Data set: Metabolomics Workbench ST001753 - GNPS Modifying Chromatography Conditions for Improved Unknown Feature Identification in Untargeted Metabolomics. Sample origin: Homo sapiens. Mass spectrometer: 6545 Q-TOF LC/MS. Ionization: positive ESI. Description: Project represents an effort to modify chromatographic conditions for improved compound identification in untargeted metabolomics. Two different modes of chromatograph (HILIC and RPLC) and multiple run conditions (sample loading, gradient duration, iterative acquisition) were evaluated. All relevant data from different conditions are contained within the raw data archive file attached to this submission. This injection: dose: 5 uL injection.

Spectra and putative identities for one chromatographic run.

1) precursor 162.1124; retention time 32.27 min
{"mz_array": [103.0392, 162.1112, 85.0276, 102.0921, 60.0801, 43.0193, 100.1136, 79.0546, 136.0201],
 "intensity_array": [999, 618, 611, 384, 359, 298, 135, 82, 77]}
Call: Ion formula C7H16NO3+; adduct and structure open. Class: Organonitrogen compounds.
Fragment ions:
162.1112: C7H16NO3+ (precursor)
103.0392: C4H7O3+ (C3H9N lost)
102.0921: C5H12NO+ (C2H4O2 lost)
85.0276: C4H5O2+ (C3H11NO lost)
79.0546: C6H7+ (CH9NO3 lost)
60.0801: C3H10N+

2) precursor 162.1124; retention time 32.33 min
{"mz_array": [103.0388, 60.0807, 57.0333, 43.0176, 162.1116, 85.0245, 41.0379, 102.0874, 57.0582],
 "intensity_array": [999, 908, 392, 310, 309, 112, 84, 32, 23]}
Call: Ion formula C7H16NO3+; adduct and structure open. Class: Organonitrogen compounds.
Fragment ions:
162.1116: C7H16NO3+ (precursor)
103.0388: C4H7O3+ (C3H9N lost)
60.0807: C3H10N+
57.0333: C3H5O+
43.0176: C2H3O+
41.0379: C3H5+

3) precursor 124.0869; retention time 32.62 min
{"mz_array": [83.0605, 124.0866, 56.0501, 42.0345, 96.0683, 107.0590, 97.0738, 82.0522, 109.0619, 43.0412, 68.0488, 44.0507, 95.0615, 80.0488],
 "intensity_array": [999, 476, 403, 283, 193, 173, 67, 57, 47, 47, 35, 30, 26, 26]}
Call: Ion formula C6H10N3+; adduct and structure open. Possibly formed in the source.
Fragment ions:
124.0866: C6H10N3+ (precursor)
83.0605: C4H7N2+ (C2H3N lost)
56.0501: C3H6N+ (C3H4N2 lost)
42.0345: C2H4N+ (C4H6N2 lost)

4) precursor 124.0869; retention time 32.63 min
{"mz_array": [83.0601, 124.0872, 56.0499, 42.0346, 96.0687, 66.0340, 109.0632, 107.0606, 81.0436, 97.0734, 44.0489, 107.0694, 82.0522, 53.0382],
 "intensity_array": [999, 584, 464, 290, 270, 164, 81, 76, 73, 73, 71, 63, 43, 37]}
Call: Ion formula C6H10N3+; adduct and structure open.
Fragment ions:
124.0872: C6H10N3+ (precursor)
107.0606: C6H7N2+ (NH3 lost)
83.0601: C4H7N2+ (C2H3N lost)
81.0436: C4H5N2+ (C2H5N lost)
66.0340: C4H4N+ (C2H6N2 lost)
56.0499: C3H6N+ (C3H4N2 lost)
44.0489: C2H6N+ (C4H4N2 lost)
42.0346: C2H4N+ (C4H6N2 lost)

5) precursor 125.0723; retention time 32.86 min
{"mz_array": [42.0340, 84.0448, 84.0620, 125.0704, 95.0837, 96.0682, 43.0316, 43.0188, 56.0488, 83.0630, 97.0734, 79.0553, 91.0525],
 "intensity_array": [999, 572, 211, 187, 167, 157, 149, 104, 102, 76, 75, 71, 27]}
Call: Ion formula C6H9N2O+; adduct and structure open.
Fragment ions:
125.0704: C6H9N2O+ (precursor)
84.0448: C4H6NO+ (C2H3N lost)
56.0488: C3H6N+ (C3H3NO lost)
43.0188: C2H3O+ (C4H6N2 lost)
42.0340: C2H4N+ (C4H5NO lost)

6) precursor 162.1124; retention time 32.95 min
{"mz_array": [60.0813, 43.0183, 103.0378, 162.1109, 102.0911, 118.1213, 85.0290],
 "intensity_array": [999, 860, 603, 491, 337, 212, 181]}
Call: Ion formula C7H16NO3+; adduct and structure open.
Fragment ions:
162.1109: C7H16NO3+ (precursor)
103.0378: C4H7O3+ (C3H9N lost)
102.0911: C5H12NO+ (C2H4O2 lost)
85.0290: C4H5O2+ (C3H11NO lost)
60.0813: C3H10N+
43.0183: C2H3O+

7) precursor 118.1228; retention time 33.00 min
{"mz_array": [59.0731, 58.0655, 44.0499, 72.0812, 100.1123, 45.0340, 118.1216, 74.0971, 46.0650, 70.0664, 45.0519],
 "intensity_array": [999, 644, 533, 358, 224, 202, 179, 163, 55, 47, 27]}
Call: Ion formula C6H16NO+; adduct and structure open.
Fragment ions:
118.1216: C6H16NO+ (precursor)
100.1123: C6H14N+ (H2O lost)
74.0971: C4H12N+ (C2H4O lost)
72.0812: C4H10N+ (C2H6O lost)
58.0655: C3H8N+ (C3H8O lost)
46.0650: C2H8N+ (C4H8O lost)
45.0340: C2H5O+ (C4H11N lost)
44.0499: C2H6N+ (C4H10O lost)

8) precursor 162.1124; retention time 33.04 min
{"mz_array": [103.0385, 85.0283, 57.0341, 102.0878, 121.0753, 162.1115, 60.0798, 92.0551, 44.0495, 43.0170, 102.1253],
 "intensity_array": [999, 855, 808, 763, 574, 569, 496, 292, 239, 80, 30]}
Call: Ion formula C7H16NO3+; adduct and structure open.
Fragment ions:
162.1115: C7H16NO3+ (precursor)
103.0385: C4H7O3+ (C3H9N lost)
85.0283: C4H5O2+ (C3H11NO lost)
60.0798: C3H10N+
57.0341: C3H5O+
44.0495: C2H6N+
43.0170: C2H3O+

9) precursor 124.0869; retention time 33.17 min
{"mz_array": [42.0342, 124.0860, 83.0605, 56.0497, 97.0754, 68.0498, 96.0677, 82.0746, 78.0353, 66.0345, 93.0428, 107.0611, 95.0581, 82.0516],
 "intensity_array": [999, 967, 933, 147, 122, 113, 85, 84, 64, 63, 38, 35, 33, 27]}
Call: Ion formula C6H10N3+; adduct and structure open. Possibly formed in the source.
Fragment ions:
124.0860: C6H10N3+ (precursor)
97.0754: C5H9N2+ (HCN lost)
83.0605: C4H7N2+ (C2H3N lost)
68.0498: C4H6N+ (C2H4N2 lost)
66.0345: C4H4N+ (C2H6N2 lost)
56.0497: C3H6N+ (C3H4N2 lost)
42.0342: C2H4N+ (C4H6N2 lost)

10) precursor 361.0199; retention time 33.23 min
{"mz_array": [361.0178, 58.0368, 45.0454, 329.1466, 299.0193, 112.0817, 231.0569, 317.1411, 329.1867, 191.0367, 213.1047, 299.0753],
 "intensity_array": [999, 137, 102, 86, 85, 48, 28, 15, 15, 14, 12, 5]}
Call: No annotation.

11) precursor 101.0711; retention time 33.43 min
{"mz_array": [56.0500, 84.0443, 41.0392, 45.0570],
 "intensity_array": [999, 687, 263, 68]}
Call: Ion formula C4H9N2O+; adduct and structure open.
Fragment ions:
84.0443: C4H6NO+ (NH3 lost)
56.0500: C3H6N+ (CH3NO lost)
41.0392: C3H5+ (CH4N2O lost)

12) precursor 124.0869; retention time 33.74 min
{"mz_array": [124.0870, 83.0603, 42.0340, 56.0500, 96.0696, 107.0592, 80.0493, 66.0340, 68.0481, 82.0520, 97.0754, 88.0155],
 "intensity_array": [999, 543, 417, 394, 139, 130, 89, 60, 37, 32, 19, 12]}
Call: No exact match. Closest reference: 2,3,5-Trimethylpyrazine, Cc1cnc(C)c(C)n1 ([M+H]+ 123.0917), shifted by +0.9952 (+N -CH). Ion C6H10N3+, neutral C6H9N3. The link is tentative.
Fragment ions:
124.0870: C6H10N3+ (precursor)
107.0592: C6H7N2+ (NH3 lost)
83.0603: C4H7N2+ (C2H3N lost)
80.0493: C5H6N+ (CH4N2 lost)
66.0340: C4H4N+ (C2H6N2 lost)
56.0500: C3H6N+ (C3H4N2 lost)
42.0340: C2H4N+ (C4H6N2 lost)

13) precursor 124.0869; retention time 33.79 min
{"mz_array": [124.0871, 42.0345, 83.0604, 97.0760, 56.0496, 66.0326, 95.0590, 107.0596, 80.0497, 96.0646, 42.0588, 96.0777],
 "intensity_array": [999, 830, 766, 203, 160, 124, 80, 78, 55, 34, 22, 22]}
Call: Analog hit: 2,3,5-Trimethylpyrazine | Cc1cnc(C)c(C)n1 | [M+H]+ | delta +0.9952 | +N -CH. Ion C6H10N3+, neutral C6H9N3. The link is tentative.
Fragment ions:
124.0871: C6H10N3+ (precursor)
107.0596: C6H7N2+ (NH3 lost)
97.0760: C5H9N2+ (HCN lost)
83.0604: C4H7N2+ (C2H3N lost)
80.0497: C5H6N+ (CH4N2 lost)
56.0496: C3H6N+ (C3H4N2 lost)
42.0345: C2H4N+ (C4H6N2 lost)

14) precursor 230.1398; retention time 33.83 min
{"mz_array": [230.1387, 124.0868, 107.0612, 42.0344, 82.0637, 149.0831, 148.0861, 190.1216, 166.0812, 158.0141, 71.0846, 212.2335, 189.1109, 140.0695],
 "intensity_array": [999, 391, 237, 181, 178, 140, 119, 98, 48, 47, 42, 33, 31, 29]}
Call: Ion formula C12H16N5+; adduct and structure open.
Fragment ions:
230.1387: C12H16N5+ (precursor)
190.1216: C10H14N4+•
148.0861: C8H10N3+ (C4H6N2 lost)
124.0868: C6H10N3+
107.0612: C6H7N2+
71.0846: C5H11+
42.0344: C2H4N+

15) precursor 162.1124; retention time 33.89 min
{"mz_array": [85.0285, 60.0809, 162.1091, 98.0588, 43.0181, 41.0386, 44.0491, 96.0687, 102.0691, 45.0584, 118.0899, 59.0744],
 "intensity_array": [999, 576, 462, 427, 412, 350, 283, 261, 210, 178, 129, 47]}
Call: Ion formula C7H16NO3+; adduct and structure open.
Fragment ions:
85.0285: C4H5O2+ (C3H11NO lost)
60.0809: C3H10N+
44.0491: C2H6N+
43.0181: C2H3O+
41.0386: C3H5+

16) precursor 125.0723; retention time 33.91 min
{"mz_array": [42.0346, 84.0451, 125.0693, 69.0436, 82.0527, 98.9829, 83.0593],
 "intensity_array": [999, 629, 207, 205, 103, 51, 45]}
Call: Ion formula C6H9N2O+; adduct and structure open.
Fragment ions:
125.0693: C6H9N2O+ (precursor)
84.0451: C4H6NO+ (C2H3N lost)
83.0593: C4H7N2+ (C2H2O lost)
69.0436: C3H5N2+ (C3H4O lost)
42.0346: C2H4N+ (C4H5NO lost)

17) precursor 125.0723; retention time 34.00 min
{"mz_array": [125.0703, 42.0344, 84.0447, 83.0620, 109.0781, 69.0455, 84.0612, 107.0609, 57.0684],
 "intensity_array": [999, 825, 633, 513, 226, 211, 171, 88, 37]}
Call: Ion formula C6H9N2O+; adduct and structure open.
Fragment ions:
125.0703: C6H9N2O+ (precursor)
107.0609: C6H7N2+ (H2O lost)
84.0447: C4H6NO+ (C2H3N lost)
69.0455: C3H5N2+ (C3H4O lost)
42.0344: C2H4N+ (C4H5NO lost)

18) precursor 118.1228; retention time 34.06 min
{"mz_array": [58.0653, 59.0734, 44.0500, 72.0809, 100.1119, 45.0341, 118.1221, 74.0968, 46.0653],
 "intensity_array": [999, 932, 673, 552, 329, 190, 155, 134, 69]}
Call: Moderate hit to N,N-Diethylethanolamine, CCN(CC)CCO; C6H15NO as [M+H]+. The formula is firmer than the structure.
Fragment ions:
118.1221: C6H16NO+ (precursor)
100.1119: C6H14N+ (H2O lost)
74.0968: C4H12N+ (C2H4O lost)
72.0809: C4H10N+ (C2H6O lost)
58.0653: C3H8N+ (C3H8O lost)
46.0653: C2H8N+ (C4H8O lost)
45.0341: C2H5O+ (C4H11N lost)
44.0500: C2H6N+ (C4H10O lost)

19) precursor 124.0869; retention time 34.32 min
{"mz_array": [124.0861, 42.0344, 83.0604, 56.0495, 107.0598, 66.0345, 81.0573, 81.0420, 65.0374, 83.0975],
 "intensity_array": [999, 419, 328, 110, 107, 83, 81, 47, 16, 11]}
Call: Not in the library, but it fragments like 2,3,5-Trimethylpyrazine (Cc1cnc(C)c(C)n1) offset by +0.9952 = +N -CH. Likely C6H9N3, observed as [M+H]+. Treat the relationship as a lead only.
Fragment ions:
124.0861: C6H10N3+ (precursor)
107.0598: C6H7N2+ (NH3 lost)
83.0604: C4H7N2+ (C2H3N lost)
66.0345: C4H4N+ (C2H6N2 lost)
56.0495: C3H6N+ (C3H4N2 lost)
42.0344: C2H4N+ (C4H6N2 lost)

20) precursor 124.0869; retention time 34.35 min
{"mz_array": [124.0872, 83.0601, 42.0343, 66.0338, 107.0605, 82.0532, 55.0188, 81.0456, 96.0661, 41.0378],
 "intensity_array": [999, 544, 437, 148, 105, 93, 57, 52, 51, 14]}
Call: Ion formula C6H10N3+; adduct and structure open.
Fragment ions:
124.0872: C6H10N3+ (precursor)
107.0605: C6H7N2+ (NH3 lost)
83.0601: C4H7N2+ (C2H3N lost)
81.0456: C4H5N2+ (C2H5N lost)
66.0338: C4H4N+ (C2H6N2 lost)
42.0343: C2H4N+ (C4H6N2 lost)

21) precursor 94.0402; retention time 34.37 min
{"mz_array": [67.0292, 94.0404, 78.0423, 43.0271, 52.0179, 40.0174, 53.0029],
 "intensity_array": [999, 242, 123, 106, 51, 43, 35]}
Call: Ion C4H4N3+, likely [M+H]+ of C4H3N3; structure open.
Chance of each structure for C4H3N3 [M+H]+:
0.08 1H-imidazole-5-carbonitrile, N#Cc1cnc[nH]1
0.07 2-(aminomethylidene)propanedinitrile, N#CC(C#N)=CN
0.85 none of these
Fragment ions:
94.0404: C4H4N3+ (precursor)
67.0292: C3H3N2+ (HCN lost)
52.0179: C3H2N+ (CH2N2 lost)
40.0174: C2H2N+ (C2H2N2 lost)

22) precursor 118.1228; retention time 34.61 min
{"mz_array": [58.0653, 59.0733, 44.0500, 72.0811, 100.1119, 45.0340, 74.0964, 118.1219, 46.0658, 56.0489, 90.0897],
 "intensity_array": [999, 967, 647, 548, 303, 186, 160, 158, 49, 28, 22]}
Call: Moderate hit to N,N-Diethylethanolamine, CCN(CC)CCO; C6H15NO as [M+H]+. The formula is firmer than the structure.
Fragment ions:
118.1219: C6H16NO+ (precursor)
100.1119: C6H14N+ (H2O lost)
74.0964: C4H12N+ (C2H4O lost)
72.0811: C4H10N+ (C2H6O lost)
58.0653: C3H8N+ (C3H8O lost)
56.0489: C3H6N+ (C3H10O lost)
46.0658: C2H8N+ (C4H8O lost)
45.0340: C2H5O+ (C4H11N lost)
44.0500: C2H6N+ (C4H10O lost)

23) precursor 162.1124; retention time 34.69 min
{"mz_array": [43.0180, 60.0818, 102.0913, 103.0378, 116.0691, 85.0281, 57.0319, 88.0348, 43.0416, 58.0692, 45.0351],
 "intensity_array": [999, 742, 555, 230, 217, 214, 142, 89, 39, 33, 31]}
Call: [M+H]+, C7H15NO3, C[N+](C)(C)CC(O)CC(=O)[O-], Carnitine [level 2].
Fragment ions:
103.0378: C4H7O3+ (C3H9N lost)
102.0913: C5H12NO+ (C2H4O2 lost)
85.0281: C4H5O2+ acylcarnitine marker
60.0818: C3H10N+ protonated trimethylamine
43.0180: C2H3O+

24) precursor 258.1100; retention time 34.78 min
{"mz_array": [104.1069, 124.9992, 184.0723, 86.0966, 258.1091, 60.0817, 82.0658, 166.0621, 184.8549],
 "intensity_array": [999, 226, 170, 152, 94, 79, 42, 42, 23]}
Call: [M+H]+ of Glycero-3-phosphocholine (C8H20NO6P); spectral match. C[N+](C)(C)CCOP(=O)([O-])OCC(O)CO.
Fragment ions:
258.1091: C8H21NO6P+ (precursor)
184.0723: C5H15NO4P+ (C3H6O2 lost)
166.0621: C5H13NO3P+ (C3H8O3 lost)
124.9992: C2H6O4P+
104.1069: C5H14NO+
86.0966: C5H12N+
60.0817: C3H10N+

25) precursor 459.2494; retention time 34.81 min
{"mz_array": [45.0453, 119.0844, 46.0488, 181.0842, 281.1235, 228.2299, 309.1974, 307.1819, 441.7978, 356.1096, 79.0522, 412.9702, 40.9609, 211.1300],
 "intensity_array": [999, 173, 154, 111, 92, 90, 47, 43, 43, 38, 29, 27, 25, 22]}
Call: Not annotated.

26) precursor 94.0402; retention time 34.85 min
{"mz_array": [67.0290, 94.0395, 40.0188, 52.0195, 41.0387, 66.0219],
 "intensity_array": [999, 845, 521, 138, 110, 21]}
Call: Ion C4H4N3+, likely [M+H]+ of C4H3N3; structure open.
Chance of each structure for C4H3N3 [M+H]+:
0.08 1H-imidazole-5-carbonitrile, N#Cc1cnc[nH]1
0.07 2-(aminomethylidene)propanedinitrile, N#CC(C#N)=CN
0.85 none of these
Fragment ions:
94.0395: C4H4N3+ (precursor)
67.0290: C3H3N2+ (HCN lost)
40.0188: C2H2N+ (C2H2N2 lost)

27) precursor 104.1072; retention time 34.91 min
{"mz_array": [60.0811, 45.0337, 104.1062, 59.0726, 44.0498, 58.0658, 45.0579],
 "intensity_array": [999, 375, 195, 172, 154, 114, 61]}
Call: [M]+ of Choline (C5H14NO); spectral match. C[N+](C)(C)CCO No standard was run, so an isomer is possible.
Fragment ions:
104.1062: C5H14NO+ (precursor)
60.0811: C3H10N+ protonated trimethylamine
58.0658: C3H8N+ dimethyliminium
45.0337: C2H5O+ (C3H9N lost)
44.0498: C2H6N+ (C3H8O lost)

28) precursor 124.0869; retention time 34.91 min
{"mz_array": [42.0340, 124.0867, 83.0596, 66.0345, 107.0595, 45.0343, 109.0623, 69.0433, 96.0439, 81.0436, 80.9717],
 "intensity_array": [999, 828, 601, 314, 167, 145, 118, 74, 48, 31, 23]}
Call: Ion formula C6H10N3+; adduct and structure open.
Fragment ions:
124.0867: C6H10N3+ (precursor)
109.0623: C5H7N3+•
107.0595: C6H7N2+ (NH3 lost)
83.0596: C4H7N2+ (C2H3N lost)
66.0345: C4H4N+ (C2H6N2 lost)
42.0340: C2H4N+ (C4H6N2 lost)

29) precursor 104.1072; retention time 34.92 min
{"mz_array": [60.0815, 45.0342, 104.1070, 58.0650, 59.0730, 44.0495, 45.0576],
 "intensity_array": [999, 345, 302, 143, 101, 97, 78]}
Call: [M]+ of Choline (C5H14NO); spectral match. C[N+](C)(C)CCO.
Fragment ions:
104.1070: C5H14NO+ (precursor)
60.0815: C3H10N+ protonated trimethylamine
58.0650: C3H8N+ dimethyliminium
45.0342: C2H5O+ (C3H9N lost)
44.0495: C2H6N+ (C3H8O lost)

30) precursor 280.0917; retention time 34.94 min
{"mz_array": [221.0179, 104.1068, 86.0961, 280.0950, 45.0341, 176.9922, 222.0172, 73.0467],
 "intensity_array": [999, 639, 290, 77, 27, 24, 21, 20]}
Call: Putatively Glycero-3-phosphocholine (C8H20NO6P, [M+Na]+): C[N+](C)(C)CCOP(=O)([O-])OCC(O)CO Regioisomers cannot be ruled out by MS2.
Fragment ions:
280.0950: C8H20NNaO6P+ (precursor)
221.0179: C5H11NaO6P+ (C3H9N lost)
176.9922: C3H7NaO5P+
104.1068: C5H14NO+ choline
86.0961: C5H12N+
